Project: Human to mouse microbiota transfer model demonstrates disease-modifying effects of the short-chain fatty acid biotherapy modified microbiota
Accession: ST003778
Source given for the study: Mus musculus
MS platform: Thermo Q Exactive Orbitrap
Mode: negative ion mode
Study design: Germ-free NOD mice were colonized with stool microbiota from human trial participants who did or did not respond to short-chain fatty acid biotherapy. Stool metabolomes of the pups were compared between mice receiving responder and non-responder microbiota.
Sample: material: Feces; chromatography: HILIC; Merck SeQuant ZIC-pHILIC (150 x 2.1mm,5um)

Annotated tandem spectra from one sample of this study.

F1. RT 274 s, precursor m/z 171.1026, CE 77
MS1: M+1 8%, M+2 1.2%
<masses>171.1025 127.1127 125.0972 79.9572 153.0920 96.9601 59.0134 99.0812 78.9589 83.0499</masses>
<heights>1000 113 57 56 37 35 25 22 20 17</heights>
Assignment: The ion is C9H15O3-.
Peak formulas, by exact mass: 171.1025: C9H15O3- (precursor); 153.0920: C9H13O2-; 127.1127: C8H15O-; 125.0972: C8H13O-; 99.0812: C6H11O-; 83.0499: C5H7O-; 59.0134: C2H3O2-

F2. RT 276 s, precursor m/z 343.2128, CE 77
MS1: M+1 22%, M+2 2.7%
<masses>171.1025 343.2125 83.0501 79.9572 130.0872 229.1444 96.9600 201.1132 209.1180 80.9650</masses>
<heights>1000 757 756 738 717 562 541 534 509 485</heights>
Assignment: The ion is C18H31O6-.
Peak formulas, by exact mass: 343.2125: C18H31O6- (precursor); 229.1444: C12H21O4-; 209.1180: C12H17O3-; 201.1132: C10H17O4-; 171.1025: C9H15O3-; 83.0501: C5H7O-

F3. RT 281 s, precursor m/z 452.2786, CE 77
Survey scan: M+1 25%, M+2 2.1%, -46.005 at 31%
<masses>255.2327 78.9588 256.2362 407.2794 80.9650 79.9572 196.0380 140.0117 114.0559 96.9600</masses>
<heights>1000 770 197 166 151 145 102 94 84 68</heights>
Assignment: lysophosphatidylethanolamine; LPE 16:0; C21H44NO7P; [M-H]-.
Peak formulas, by exact mass: 255.2327: C16H31O2-; 196.0380: C5H11NO5P-; 140.0117: C2H7NO4P-; 114.0559: C5H8NO2-; 78.9588: O3P-

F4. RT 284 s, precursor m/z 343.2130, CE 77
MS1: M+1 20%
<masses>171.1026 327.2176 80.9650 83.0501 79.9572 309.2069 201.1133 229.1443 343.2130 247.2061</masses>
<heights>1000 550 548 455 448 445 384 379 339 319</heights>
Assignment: The ion is C18H31O6-.
Peak formulas, by exact mass: 343.2130: C18H31O6- (precursor); 247.2061: C17H27O-; 229.1443: C12H21O4-; 201.1133: C10H17O4-; 171.1026: C9H15O3-; 83.0501: C5H7O-

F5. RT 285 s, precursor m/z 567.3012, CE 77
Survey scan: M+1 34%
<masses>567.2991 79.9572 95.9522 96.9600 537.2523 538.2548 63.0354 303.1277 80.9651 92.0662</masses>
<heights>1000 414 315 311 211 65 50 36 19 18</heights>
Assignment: Not annotated.

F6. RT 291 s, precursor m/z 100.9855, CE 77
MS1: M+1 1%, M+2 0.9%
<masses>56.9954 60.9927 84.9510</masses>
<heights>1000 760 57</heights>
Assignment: Unassigned.

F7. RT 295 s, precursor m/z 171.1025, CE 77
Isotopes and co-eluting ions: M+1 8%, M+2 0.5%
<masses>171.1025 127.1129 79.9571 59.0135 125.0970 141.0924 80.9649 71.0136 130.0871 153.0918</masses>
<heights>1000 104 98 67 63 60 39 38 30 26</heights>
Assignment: The ion is C9H15O3-.
Peak formulas, by exact mass: 171.1025: C9H15O3- (precursor); 153.0918: C9H13O2-; 141.0924: C8H13O2-; 127.1129: C8H15O-; 125.0970: C8H13O-; 71.0136: C3H3O2-; 59.0135: C2H3O2-

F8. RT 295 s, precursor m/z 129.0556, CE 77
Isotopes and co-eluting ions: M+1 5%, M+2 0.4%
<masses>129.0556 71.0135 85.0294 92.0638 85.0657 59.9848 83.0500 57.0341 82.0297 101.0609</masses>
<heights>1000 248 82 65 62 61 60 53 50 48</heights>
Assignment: The ion is C6H9O3-.
Peak formulas, by exact mass: 129.0556: C6H9O3- (precursor); 101.0609: C5H9O2-; 85.0657: C5H9O-; 85.0294: C4H5O2-; 83.0500: C5H7O-; 71.0135: C3H3O2-; 57.0341: C3H5O-

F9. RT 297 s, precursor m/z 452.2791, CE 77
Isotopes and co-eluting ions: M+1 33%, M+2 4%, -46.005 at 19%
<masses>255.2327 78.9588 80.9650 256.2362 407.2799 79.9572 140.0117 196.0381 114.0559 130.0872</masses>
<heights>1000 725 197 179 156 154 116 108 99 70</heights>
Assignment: Level 3: LPE 16:0 | C21H44NO7P | [M-H]-.
Peak formulas, by exact mass: 255.2327: C16H31O2-; 196.0381: C5H11NO5P-; 140.0117: C2H7NO4P-; 130.0872: C6H12NO2-; 114.0559: C5H8NO2-; 78.9588: O3P-

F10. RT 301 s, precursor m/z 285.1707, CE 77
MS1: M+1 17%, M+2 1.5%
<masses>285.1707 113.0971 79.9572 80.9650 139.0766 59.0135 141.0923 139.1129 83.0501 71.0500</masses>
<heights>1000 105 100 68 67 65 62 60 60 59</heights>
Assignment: C15H25O5-; most likely C15H26O5 as [M-H]-. No structure assigned.
Peak formulas, by exact mass: 285.1707: C15H25O5- (precursor); 141.0923: C8H13O2-; 139.1129: C9H15O-; 139.0766: C8H11O2-; 113.0971: C7H13O-; 83.0501: C5H7O-; 71.0500: C4H7O-; 59.0135: C2H3O2-

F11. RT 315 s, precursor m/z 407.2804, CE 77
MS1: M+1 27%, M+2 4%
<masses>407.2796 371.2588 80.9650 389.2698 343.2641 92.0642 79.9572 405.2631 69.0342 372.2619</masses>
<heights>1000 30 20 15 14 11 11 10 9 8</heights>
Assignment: The ion is C24H39O5-. Class: Steroids and steroid derivatives.
Peak formulas, by exact mass: 407.2796: C24H39O5- (precursor); 389.2698: C24H37O4-; 371.2588: C24H35O3-; 343.2641: C23H35O2-; 69.0342: C4H5O-

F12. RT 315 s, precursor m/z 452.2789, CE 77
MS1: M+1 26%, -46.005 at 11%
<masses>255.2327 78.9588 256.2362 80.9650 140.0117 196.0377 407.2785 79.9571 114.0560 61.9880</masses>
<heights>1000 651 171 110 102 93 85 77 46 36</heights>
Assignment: [M-H]- of LPE 16:0, C21H44NO7P (rule-based lipid annotation).
Peak formulas, by exact mass: 255.2327: C16H31O2-; 196.0377: C5H11NO5P-; 140.0117: C2H7NO4P-; 114.0560: C5H8NO2-; 78.9588: O3P-
